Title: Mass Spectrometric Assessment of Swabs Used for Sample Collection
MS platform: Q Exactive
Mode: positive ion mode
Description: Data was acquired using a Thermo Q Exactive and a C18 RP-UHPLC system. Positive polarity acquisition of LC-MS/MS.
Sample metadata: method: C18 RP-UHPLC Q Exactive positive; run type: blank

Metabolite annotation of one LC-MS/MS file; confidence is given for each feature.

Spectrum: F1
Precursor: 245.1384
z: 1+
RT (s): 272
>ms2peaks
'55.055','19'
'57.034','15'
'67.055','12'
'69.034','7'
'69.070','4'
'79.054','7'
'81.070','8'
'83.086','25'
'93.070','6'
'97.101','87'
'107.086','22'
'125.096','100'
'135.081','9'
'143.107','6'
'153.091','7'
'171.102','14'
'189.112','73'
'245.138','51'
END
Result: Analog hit: Diethyl 2-methyl-3-oxosuccinate | CCOC(=O)C(=O)C(C)C(=O)OCC | [M+H]+ | delta +42.0470 | +C3H6. Ion C12H21O5+, neutral C12H20O5. The scaffold is a hypothesis.
Peaks:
55.055 C4H7+
57.034 C3H5O+
67.055 C5H7+
69.034 C4H5O+
69.070 C5H9+
79.054 C6H7+
81.070 C6H9+
83.086 C6H11+
93.070 C7H9+
97.101 C7H13+
107.086 C8H11+
125.096 C8H13O+
135.081 C9H11O+
153.091 C9H13O2+
171.102 C9H15O3+
189.112 C9H17O4+
245.138 precursor

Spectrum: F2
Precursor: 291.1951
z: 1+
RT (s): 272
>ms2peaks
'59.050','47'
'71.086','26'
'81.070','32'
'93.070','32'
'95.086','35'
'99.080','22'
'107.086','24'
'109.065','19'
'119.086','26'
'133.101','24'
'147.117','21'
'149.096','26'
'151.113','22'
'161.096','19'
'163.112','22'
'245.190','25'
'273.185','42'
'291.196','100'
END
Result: The ion is C18H27O3+.
Peaks:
59.050 C3H7O+
71.086 C5H11+
81.070 C6H9+
93.070 C7H9+
95.086 C7H11+
99.080 C6H11O+
107.086 C8H11+
109.065 C7H9O+
119.086 C9H11+
133.101 C10H13+
147.117 C11H15+
149.096 C10H13O+
151.113 C10H15O+
161.096 C11H13O+
163.112 C11H15O+
245.190 C17H25O+
273.185 C18H25O2+
291.196 precursor

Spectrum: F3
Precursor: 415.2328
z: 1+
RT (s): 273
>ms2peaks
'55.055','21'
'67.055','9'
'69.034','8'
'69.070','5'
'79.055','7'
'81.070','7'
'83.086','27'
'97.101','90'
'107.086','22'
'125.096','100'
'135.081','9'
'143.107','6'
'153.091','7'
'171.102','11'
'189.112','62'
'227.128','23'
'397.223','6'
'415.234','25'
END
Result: The ion is C21H35O8+.
Peaks:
55.055 C4H7+
67.055 C5H7+
69.034 C4H5O+
69.070 C5H9+
79.055 C6H7+
81.070 C6H9+
83.086 C6H11+
97.101 C7H13+
107.086 C8H11+
125.096 C8H13O+
135.081 C9H11O+
143.107 C8H15O2+
153.091 C9H13O2+
171.102 C9H15O3+
189.112 C9H17O4+
227.128 C12H19O4+
397.223 C21H33O7+
415.234 precursor

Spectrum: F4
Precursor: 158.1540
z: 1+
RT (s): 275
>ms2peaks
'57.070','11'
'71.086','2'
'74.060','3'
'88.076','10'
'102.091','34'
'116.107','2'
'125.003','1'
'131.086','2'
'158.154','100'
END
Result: Likely formula C9H19NO ([M+H]+, ion C9H20NO+).
Peaks:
57.070 C4H9+
71.086 C5H11+
74.060 C3H8NO+
88.076 C4H10NO+
102.091 C5H12NO+
116.107 C6H14NO+
158.154 precursor

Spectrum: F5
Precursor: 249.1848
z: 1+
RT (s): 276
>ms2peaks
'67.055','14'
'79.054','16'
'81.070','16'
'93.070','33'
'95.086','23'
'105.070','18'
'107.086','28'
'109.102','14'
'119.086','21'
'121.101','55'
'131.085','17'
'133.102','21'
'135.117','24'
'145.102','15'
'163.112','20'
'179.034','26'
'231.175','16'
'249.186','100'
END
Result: The ion is C16H25O2+.
Peaks:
67.055 C5H7+
79.054 C6H7+
81.070 C6H9+
93.070 C7H9+
95.086 C7H11+
105.070 C8H9+
107.086 C8H11+
109.102 C8H13+
119.086 C9H11+
121.101 C9H13+
131.085 C10H11+
133.102 C10H13+
135.117 C10H15+
145.102 C11H13+
163.112 C11H15O+
231.175 C16H23O+
249.186 precursor

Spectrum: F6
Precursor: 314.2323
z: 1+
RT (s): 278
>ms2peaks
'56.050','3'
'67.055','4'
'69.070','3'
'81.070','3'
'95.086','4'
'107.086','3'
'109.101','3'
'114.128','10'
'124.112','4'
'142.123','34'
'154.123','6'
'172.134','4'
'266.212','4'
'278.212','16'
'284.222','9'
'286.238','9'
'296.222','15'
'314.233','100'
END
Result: The ion is C17H32NO4+.
Peaks:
56.050 C3H6N+
67.055 C5H7+
69.070 C5H9+
81.070 C6H9+
95.086 C7H11+
107.086 C8H11+
109.101 C8H13+
114.128 C7H16N+
124.112 C8H14N+
142.123 C8H16NO+
154.123 C9H16NO+
172.134 C9H18NO2+
266.212 C16H28NO2+
278.212 C17H28NO2+
284.222 C16H30NO3+
286.238 C16H32NO3+
296.222 C17H30NO3+
314.233 precursor

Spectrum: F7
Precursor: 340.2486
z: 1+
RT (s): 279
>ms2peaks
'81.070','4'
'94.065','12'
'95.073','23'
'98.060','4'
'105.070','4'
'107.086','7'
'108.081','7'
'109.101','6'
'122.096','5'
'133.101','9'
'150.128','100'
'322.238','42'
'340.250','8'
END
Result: Likely formula C19H33NO4 ([M+H]+, ion C19H34NO4+).
Peaks:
81.070 C6H9+
94.065 C6H8N+
98.060 C5H8NO+
105.070 C8H9+
107.086 C8H11+
108.081 C7H10N+
109.101 C8H13+
122.096 C8H12N+
133.101 C10H13+
150.128 C10H16N+
322.238 C19H32NO3+
340.250 precursor

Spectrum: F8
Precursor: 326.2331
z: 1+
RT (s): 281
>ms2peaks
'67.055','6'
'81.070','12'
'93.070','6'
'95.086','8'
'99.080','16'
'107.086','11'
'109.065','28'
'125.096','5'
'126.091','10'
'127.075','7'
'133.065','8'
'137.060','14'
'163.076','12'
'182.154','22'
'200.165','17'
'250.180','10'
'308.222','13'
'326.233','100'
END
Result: The ion is C18H32NO4+.
Peaks:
67.055 C5H7+
81.070 C6H9+
93.070 C7H9+
95.086 C7H11+
99.080 C6H11O+
107.086 C8H11+
109.065 C7H9O+
125.096 C8H13O+
126.091 C7H12NO+
127.075 C7H11O2+
133.065 C9H9O+
137.060 C8H9O2+
163.076 C10H11O2+
182.154 C11H20NO+
200.165 C11H22NO2+
250.180 C15H24NO2+
308.222 C18H30NO3+
326.233 precursor

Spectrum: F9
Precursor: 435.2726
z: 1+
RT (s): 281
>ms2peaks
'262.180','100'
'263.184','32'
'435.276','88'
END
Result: Unknown.

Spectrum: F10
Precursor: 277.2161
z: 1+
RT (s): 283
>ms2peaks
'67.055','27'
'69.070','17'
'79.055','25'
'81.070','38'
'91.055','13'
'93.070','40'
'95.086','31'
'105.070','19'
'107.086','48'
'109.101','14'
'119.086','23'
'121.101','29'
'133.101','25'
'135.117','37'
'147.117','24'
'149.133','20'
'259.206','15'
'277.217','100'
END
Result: The ion is C18H29O2+.
Peaks:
67.055 C5H7+
69.070 C5H9+
79.055 C6H7+
81.070 C6H9+
91.055 C7H7+
93.070 C7H9+
95.086 C7H11+
105.070 C8H9+
107.086 C8H11+
109.101 C8H13+
119.086 C9H11+
121.101 C9H13+
133.101 C10H13+
135.117 C10H15+
147.117 C11H15+
149.133 C11H17+
259.206 C18H27O+
277.217 precursor

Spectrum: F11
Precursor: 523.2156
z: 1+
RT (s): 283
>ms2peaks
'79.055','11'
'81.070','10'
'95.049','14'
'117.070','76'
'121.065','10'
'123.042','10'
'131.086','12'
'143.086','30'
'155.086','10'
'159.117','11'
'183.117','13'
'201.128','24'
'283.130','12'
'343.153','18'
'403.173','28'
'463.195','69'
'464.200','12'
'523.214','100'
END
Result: Likely formula C24H36O11 ([M+Na]+, ion C24H36NaO11+).
Peaks:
79.055 C6H7+
81.070 C6H9+
95.049 C6H7O+
117.070 C9H9+
121.065 C8H9O+
123.042 C5H8NaO2+
131.086 C10H11+
143.086 C11H11+
155.086 C12H11+
159.117 C12H15+
183.117 C14H15+
201.128 C14H17O+
283.130 C16H20NaO3+
343.153 C18H24NaO5+
403.173 C20H28NaO7+
463.195 C22H32NaO9+
523.214 precursor

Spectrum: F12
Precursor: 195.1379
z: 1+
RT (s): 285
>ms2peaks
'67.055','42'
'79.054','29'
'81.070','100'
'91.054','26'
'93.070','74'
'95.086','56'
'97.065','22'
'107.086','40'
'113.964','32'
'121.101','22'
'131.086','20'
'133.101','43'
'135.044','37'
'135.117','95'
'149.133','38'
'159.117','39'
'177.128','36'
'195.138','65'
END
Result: The ion is C12H19O2+.
Peaks:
67.055 C5H7+
79.054 C6H7+
81.070 C6H9+
91.054 C7H7+
93.070 C7H9+
95.086 C7H11+
97.065 C6H9O+
107.086 C8H11+
121.101 C9H13+
131.086 C10H11+
133.101 C10H13+
135.117 C10H15+
149.133 C11H17+
159.117 C12H15+
177.128 C12H17O+
195.138 precursor
